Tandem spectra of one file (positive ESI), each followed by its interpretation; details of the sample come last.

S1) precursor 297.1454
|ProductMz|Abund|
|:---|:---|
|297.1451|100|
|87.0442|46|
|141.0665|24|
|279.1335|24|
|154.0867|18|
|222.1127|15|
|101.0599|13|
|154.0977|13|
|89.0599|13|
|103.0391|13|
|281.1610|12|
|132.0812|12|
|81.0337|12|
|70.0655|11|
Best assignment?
Tentative composition C14H21N2O5+. Confidence 0.58. Observed at 119 s.
Annotated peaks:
- 70.0655: C4H8N+
- 81.0337: C5H5O+
- 87.0442: C4H7O2+
- 89.0599: C4H9O2+
- 101.0599: C5H9O2+
- 103.0391: C4H7O3+
- 132.0812: C9H10N+
- 141.0665: C6H9N2O2+
- 154.0867: C8H12NO2+
- 222.1127: C12H16NO3+
- 279.1335: C14H19N2O4+
- 297.1451: C14H21N2O5+ (precursor)

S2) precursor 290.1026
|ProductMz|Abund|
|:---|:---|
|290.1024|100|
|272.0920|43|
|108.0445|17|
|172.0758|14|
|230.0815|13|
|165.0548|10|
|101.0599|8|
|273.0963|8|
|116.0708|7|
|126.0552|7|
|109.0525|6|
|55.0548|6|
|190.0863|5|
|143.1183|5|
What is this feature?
Composition C15H16NO5+; not identified further. Confidence 0.97. Observed at 120 s.
Annotated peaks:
- 55.0548: C4H7+
- 101.0599: C5H9O2+
- 108.0445: C6H6NO+
- 109.0525: C6H7NO+•
- 116.0708: C5H10NO2+
- 126.0552: C6H8NO2+
- 165.0548: C9H9O3+
- 172.0758: C11H10NO+
- 190.0863: C11H12NO2+
- 230.0815: C13H12NO3+
- 272.0920: C15H14NO4+
- 290.1024: C15H16NO5+ (precursor)

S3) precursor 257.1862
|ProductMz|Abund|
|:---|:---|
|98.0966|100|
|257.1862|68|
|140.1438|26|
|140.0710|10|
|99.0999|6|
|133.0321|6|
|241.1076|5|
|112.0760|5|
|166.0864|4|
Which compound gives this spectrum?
C13H25N2O3+; most likely C13H24N2O3 as [M+H]+. No structure assigned. Class: Carboxylic acids and derivatives. Confidence 0.92. Observed at 121 s.
Annotated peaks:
- 98.0966: C6H12N+
- 112.0760: C6H10NO+
- 140.0710: C7H10NO2+
- 140.1438: C9H18N+
- 257.1862: C13H25N2O3+ (precursor)

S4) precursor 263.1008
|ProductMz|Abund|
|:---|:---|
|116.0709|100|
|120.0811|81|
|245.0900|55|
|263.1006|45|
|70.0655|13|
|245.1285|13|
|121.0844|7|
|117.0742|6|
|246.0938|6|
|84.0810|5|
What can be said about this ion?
Composition C11H16N2NaO4+; not identified further. Another ion of the same compound would help confirm this. Confidence 0.94. Observed at 124 s.
Annotated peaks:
- 70.0655: C4H8N+
- 84.0810: C5H10N+
- 116.0709: C5H10NO2+
- 120.0811: C8H10N+
- 245.0900: C11H14N2NaO3+
- 263.1006: C11H16N2NaO4+ (precursor)

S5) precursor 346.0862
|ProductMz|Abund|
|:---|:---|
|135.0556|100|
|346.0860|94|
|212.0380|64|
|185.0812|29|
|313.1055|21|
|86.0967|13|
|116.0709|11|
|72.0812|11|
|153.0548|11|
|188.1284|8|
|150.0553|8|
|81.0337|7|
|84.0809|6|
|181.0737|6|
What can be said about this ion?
C16H16N3O4S+; most likely C16H15N3O4S as [M+H]+. No structure assigned. Class: Benzimidazoles. Confidence 0.92. Observed at 128 s.
Annotated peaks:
- 72.0812: C4H10N+
- 81.0337: C5H5O+
- 84.0809: C5H10N+
- 116.0709: C5H10NO2+
- 135.0556: C7H7N2O+
- 150.0553: C8H8NO2+
- 153.0548: C8H9O3+
- 212.0380: C9H10NO3S+
- 313.1055: C16H15N3O4+•
- 346.0860: C16H16N3O4S+ (precursor)

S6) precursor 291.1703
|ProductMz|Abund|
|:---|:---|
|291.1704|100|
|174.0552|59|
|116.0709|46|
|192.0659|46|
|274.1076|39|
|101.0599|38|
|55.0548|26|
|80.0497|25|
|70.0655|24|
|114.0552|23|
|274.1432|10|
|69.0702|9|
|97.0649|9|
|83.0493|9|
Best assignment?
Tentative composition C16H23N2O3+. Confidence 0.82. Observed at 131 s.
Annotated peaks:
- 55.0548: C4H7+
- 69.0702: C5H9+
- 70.0655: C4H8N+
- 80.0497: C5H6N+
- 83.0493: C5H7O+
- 97.0649: C6H9O+
- 101.0599: C5H9O2+
- 114.0552: C5H8NO2+
- 116.0709: C5H10NO2+
- 174.0552: C10H8NO2+
- 192.0659: C10H10NO3+
- 274.1432: C16H20NO3+
- 291.1704: C16H23N2O3+ (precursor)

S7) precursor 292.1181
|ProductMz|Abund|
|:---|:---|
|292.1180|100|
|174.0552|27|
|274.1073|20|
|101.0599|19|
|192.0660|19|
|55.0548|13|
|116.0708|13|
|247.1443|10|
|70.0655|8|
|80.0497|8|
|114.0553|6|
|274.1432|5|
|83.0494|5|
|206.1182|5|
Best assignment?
C15H18NO5+ fits the precursor and fragments; [M+H]+ of C15H17NO5. Structure not assigned. Observed at 132 s.
Annotated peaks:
- 55.0548: C4H7+
- 70.0655: C4H8N+
- 80.0497: C5H6N+
- 83.0494: C5H7O+
- 101.0599: C5H9O2+
- 114.0553: C5H8NO2+
- 116.0708: C5H10NO2+
- 174.0552: C10H8NO2+
- 192.0660: C10H10NO3+
- 206.1182: C12H16NO2+
- 274.1073: C15H16NO4+
- 292.1180: C15H18NO5+ (precursor)

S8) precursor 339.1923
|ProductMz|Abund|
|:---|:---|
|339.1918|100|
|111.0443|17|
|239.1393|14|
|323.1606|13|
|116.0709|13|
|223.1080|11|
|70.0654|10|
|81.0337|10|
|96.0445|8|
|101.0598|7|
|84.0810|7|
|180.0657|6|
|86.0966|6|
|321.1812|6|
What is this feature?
Tentative composition C17H27N2O5+. Confidence 0.80. Observed at 133 s.
Annotated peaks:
- 70.0654: C4H8N+
- 81.0337: C5H5O+
- 84.0810: C5H10N+
- 86.0966: C5H12N+
- 96.0445: C5H6NO+
- 101.0598: C5H9O2+
- 111.0443: C6H7O2+
- 116.0709: C5H10NO2+
- 180.0657: C9H10NO3+
- 223.1080: C11H15N2O3+
- 239.1393: C12H19N2O3+
- 321.1812: C17H25N2O4+
- 323.1606: C16H23N2O5+
- 339.1918: C17H27N2O5+ (precursor)

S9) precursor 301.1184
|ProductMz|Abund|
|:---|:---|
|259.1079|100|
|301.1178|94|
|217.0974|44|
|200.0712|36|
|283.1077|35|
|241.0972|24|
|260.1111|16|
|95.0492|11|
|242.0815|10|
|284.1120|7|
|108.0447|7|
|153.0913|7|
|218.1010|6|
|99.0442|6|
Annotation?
Composition C16H17N2O4+; not identified further. Class: Benzene and substituted derivatives. Confidence 1.00. Observed at 138 s.
Annotated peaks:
- 95.0492: C6H7O+
- 99.0442: C5H7O2+
- 108.0447: C6H6NO+
- 153.0913: C9H13O2+
- 200.0712: C12H10NO2+
- 217.0974: C12H13N2O2+
- 241.0972: C14H13N2O2+
- 242.0815: C14H12NO3+
- 259.1079: C14H15N2O3+
- 283.1077: C16H15N2O3+
- 301.1178: C16H17N2O4+ (precursor)

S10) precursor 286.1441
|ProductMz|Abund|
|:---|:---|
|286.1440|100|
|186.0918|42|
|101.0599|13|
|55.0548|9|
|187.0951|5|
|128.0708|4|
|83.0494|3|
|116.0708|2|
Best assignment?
Composition C17H20NO3+; not identified further. Confidence 1.00. Observed at 138 s.
Annotated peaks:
- 55.0548: C4H7+
- 83.0494: C5H7O+
- 101.0599: C5H9O2+
- 116.0708: C5H10NO2+
- 128.0708: C6H10NO2+
- 186.0918: C12H12NO+
- 286.1440: C17H20NO3+ (precursor)

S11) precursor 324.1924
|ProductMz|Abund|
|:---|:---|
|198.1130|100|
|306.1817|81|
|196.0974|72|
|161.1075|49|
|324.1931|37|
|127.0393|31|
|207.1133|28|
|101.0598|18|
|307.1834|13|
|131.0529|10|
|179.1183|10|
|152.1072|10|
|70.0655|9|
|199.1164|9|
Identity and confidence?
Composition C16H26N3O4+; not identified further. Confidence 0.96. Observed at 141 s.
Annotated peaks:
- 70.0655: C4H8N+
- 101.0598: C5H9O2+
- 127.0393: C6H7O3+
- 152.1072: C9H14NO+
- 161.1075: C10H13N2+
- 179.1183: C10H15N2O+
- 196.0974: C10H14NO3+
- 198.1130: C10H16NO3+
- 207.1133: C11H15N2O2+
- 306.1817: C16H24N3O3+
- 324.1931: C16H26N3O4+ (precursor)

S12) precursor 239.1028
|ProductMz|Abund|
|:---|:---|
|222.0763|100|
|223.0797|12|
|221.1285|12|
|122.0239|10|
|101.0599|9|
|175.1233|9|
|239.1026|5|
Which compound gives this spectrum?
Composition C11H15N2O4+; not identified further. Confidence 0.97. Observed at 143 s.
Annotated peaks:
- 101.0599: C5H9O2+
- 122.0239: C6H4NO2+
- 222.0763: C11H12NO4+
- 239.1026: C11H15N2O4+ (precursor)

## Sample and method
Organism or sample type: Homo sapiens
MS platform: Q Exactive
Study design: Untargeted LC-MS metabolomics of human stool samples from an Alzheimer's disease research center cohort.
Sample metadata: material: stool
Title: U19 Stanford ADRC Samples
